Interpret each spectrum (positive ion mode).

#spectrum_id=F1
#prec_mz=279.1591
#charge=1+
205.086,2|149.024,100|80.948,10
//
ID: Ion formula C16H23O4+; adduct and structure open. Class: Benzene and substituted derivatives. Confidence 0.92. Elutes at 9 s. Energy setting: 30.
Candidates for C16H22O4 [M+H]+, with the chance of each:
- Dibutyl phthalate, CCCCOC(=O)c1ccccc1C(=O)OCCCC 0.44
- Diisobutyl phthalate, CC(C)COC(=O)c1ccccc1C(=O)OCC(C)C 0.05
- Octyl hydrogen phthalate, CCCCCCCCOC(=O)c1ccccc1C(=O)O 0.04
- other 0.47
Peaks:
- m/z 149.024 C8H5O3+

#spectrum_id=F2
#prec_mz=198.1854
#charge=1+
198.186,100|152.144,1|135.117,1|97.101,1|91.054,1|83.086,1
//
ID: Ion formula C12H24NO+; adduct and structure open. Confidence 0.99. Elutes at 28 s. Energy setting: 30.
Peaks:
- m/z 198.186 C12H24NO+ (precursor)
- m/z 152.144 C10H18N+
- m/z 135.117 C10H15+
- m/z 97.101 C7H13+
- m/z 91.054 C7H7+
- m/z 83.086 C6H11+

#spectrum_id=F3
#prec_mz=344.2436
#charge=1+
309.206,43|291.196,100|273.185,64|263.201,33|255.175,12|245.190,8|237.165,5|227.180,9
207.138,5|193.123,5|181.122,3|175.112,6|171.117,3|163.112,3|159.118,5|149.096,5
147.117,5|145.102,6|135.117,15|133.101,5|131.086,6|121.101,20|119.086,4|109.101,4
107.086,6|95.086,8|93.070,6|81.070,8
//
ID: C18H34NO5+; most likely C18H30O5 as [M+NH4]+. No structure assigned. Confidence 0.98. Elutes at 36 s. Energy setting: 30.
Peaks:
- m/z 309.206 C18H29O4+
- m/z 291.196 C18H27O3+
- m/z 273.185 C18H25O2+
- m/z 263.201 C17H27O2+
- m/z 255.175 C18H23O+
- m/z 245.190 C17H25O+
- m/z 227.180 C17H23+
- m/z 175.112 C12H15O+
- m/z 159.118 C12H15+
- m/z 149.096 C10H13O+
- m/z 147.117 C11H15+
- m/z 145.102 C11H13+
- m/z 135.117 C10H15+
- m/z 133.101 C10H13+
- m/z 131.086 C10H11+
- m/z 121.101 C9H13+
- m/z 119.086 C9H11+
- m/z 109.101 C8H13+
- m/z 107.086 C8H11+
- m/z 95.086 C7H11+
- m/z 93.070 C7H9+
- m/z 81.070 C6H9+

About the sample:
Organism or sample type: Arabidopsis thaliana
Acquired on: Thermo Q Exactive HF hybrid Orbitrap
Run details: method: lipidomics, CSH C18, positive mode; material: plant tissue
Project: Arabidopsis Nit1 knockout metabolomics
